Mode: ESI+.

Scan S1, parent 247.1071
(129.0698 100) (C10H9+) | (128.0610 57) | (156.0798 49) (C11H10N+ (C2H5NO3 lost)) | (143.0722 49) | (132.0804 38) (C9H10N+) | (154.0647 38) (C11H8N+ (C2H7NO3 lost)) | (74.0226 37) (C2H4NO2+) | (130.0643 29) (C9H8N+) | (142.0644 28) (C10H8N+) | (144.0784 24) | (84.0797 20) (C5H10N+) | (131.0730 19) | (127.0526 18) (C10H7+) | (146.0592 18) (C9H8NO+) | (115.0550 16) (C9H7+) | (41.0388 13) (C3H5+) | (110.0287 13) | (190.8486 10) | (84.9606 8) | (170.0619 7) | (155.0739 7) | (86.0056 7)
-> C13H15N2O3+; most likely C13H14N2O3 as [M+H]+. No structure assigned. Retention 1.0 min.
Structure candidates for C13H14N2O3 [M+H]+, most likely first: O=C(O)C1Cc2c([nH]c3ccccc23)C(CO)N1 44% | 3-(3-acetylindol-3-yl)-2-aminopropanoic acid, CC(=O)C1(CC(N)C(=O)O)C=Nc2ccccc21 10% | 3-[amino(1H-indol-3-yl)methyl]oxetane-3-carboxylic acid, NC(c1c[nH]c2ccccc12)C1(C(=O)O)COC1 3% | 2-amino-2-[3-(1H-indol-3-yl)oxetan-3-yl]acetic acid, NC(C(=O)O)C1(c2c[nH]c3ccccc23)COC1 3% | 3-amino-5-(hydroxymethyl)-4-(1H-indol-3-yl)oxolan-2-one, NC1C(=O)OC(CO)C1c1c[nH]c2ccccc12 3% | none of these 37%

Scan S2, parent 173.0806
(85.0644 100) (C5H9O+ (C3H4O3 lost)) | (55.9337 68) | (81.0694 48) (C6H9+ (C2H4O4 lost)) | (96.9604 46) | (88.0138 34) | (109.0643 31) (C7H9O+ (CH2O2 + H2O lost)) | (43.0170 19) (C2H3O+) | (101.9392 17) | (100.9322 15) | (90.9761 14) | (85.9445 14) | (42.0324 13) | (72.9371 11) | (62.9808 11) | (56.9418 10) | (113.0581 10) (C6H9O2+ (C2H4O2 lost)) | (86.9511 10) | (155.0701 9) (C8H11O3+ (H2O lost)) | (95.0496 9) (C6H7O+ (C2H6O3 lost)) | (79.0524 9) (C6H7+ (C2H6O4 lost)) | (67.0543 8) (C5H7+) | (62.9283 6)
-> C8H13O4+; most likely C8H12O4 as [M+H]+. No structure assigned. Retention 1.1 min.

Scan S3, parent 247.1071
(156.0801 100) (C11H10N+ (C2H5NO3 lost)) | (132.0809 23) (C9H10N+) | (170.0586 20) (C11H8NO+ (C2H7NO2 lost)) | (174.0909 17) (C11H12NO+ (C2H3NO2 lost)) | (130.0646 15) (C9H8N+) | (129.0704 14) (C10H9+) | (146.0602 13) (C9H8NO+) | (184.0770 12) (C12H10NO+ (CH5NO2 lost)) | (202.0834 10) (C12H12NO2+ (CH3NO lost)) | (212.0684 9) (C13H10NO2+ (H2O + NH3 lost)) | (217.1050 9) | (144.0783 8) | (65.9645 7) | (188.0706 6) (C11H10NO2+ (C2H5NO lost)) | (157.0911 6) | (201.0529 6) (C12H9O3+ (CH6N2 lost)) | (74.0219 6) (C2H4NO2+) | (46.0279 5) (CH4NO+) | (164.9807 5) | (135.0917 5) (C8H11N2+) | (136.9330 5) | (145.0755 4) (C9H9N2+)
-> C13H15N2O3+; most likely C13H14N2O3 as [M+H]+. No structure assigned. Retention 1.0 min.
Structure candidates for C13H14N2O3 [M+H]+, most likely first: O=C(O)C1Cc2c([nH]c3ccccc23)C(CO)N1 38% | 3-(2-acetyl-1H-indol-3-yl)-2-aminopropanoic acid, CC(=O)c1[nH]c2ccccc2c1CC(N)C(=O)O 4% | 3-(3-acetylindol-3-yl)-2-aminopropanoic acid, CC(=O)C1(CC(N)C(=O)O)C=Nc2ccccc21 3% | none of these 55%

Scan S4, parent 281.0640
(263.0535 100) (C13H11O6+ (H2O lost)) | (217.0495 31) (C12H9O4+ (CH2O2 + H2O lost)) | (245.0435 19) (C13H9O5+ (2 H2O lost)) | (149.0592 14) (C9H9O2+) | (175.0379 6) | (177.0528 5) | (188.9768 4) | (189.0531 4) (C11H9O3+ (C2H4O4 lost)) | (235.0575 3) (C12H11O5+ (CH2O2 lost)) | (227.0334 3) | (131.0486 3) (C9H7O+) | (203.0311 2) (C11H7O4+ (C2H6O3 lost)) | (263.7539 2) | (122.0669 2) | (84.0456 2) | (84.0808 2) | (149.1078 2) | (166.9584 2) | (158.1158 2) | (123.0677 2) | (91.0523 2) (C7H7+) | (71.0141 2)
-> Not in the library, but it fragments like Dihydrocitrinone (Cc1c(O)c(C(=O)O)c(O)c2c1C(C)C(C)OC2=O) offset by +13.9793 = +O -H2. That gives C13H12O7 ([M+H]+). The formula is firmer than the structure. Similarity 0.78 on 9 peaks. Retention 1.0 min.

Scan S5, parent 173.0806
(85.0640 100) (C5H9O+ (C3H4O3 lost)) | (55.9340 55) | (81.0691 36) (C6H9+ (C2H4O4 lost)) | (88.0132 28) | (96.9603 26) | (109.0637 19) (C7H9O+ (CH2O2 + H2O lost)) | (43.0173 18) (C2H3O+) | (101.9391 14) | (79.0545 13) (C6H7+ (C2H6O4 lost)) | (67.0539 12) (C5H7+) | (85.9447 11) | (100.9322 8) | (90.9762 8) | (55.0541 5) (C4H7+) | (113.0581 5) (C6H9O2+ (C2H4O2 lost)) | (155.0446 4) | (124.9618 4) | (56.9422 4) | (91.0539 4) (C7H7+ (CH6O4 lost)) | (71.0492 4) | (46.9868 4) | (132.0032 4)
-> C8H13O4+; most likely C8H12O4 as [M+H]+. No structure assigned. Retention 1.0 min.

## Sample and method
Organism: Penicillium atrosanguineum
Acquired on: 6545 Q-TOF LC/MS
Strain: 34669
Time: 11 days
Extract: methanol 1:1
Genotype: wild type
Medium: MEA-OX
Study: Phoenicin switch: Penicillium atrosanguineum on various growth media dataset 2
Keywords: Penicillium, phoenicin
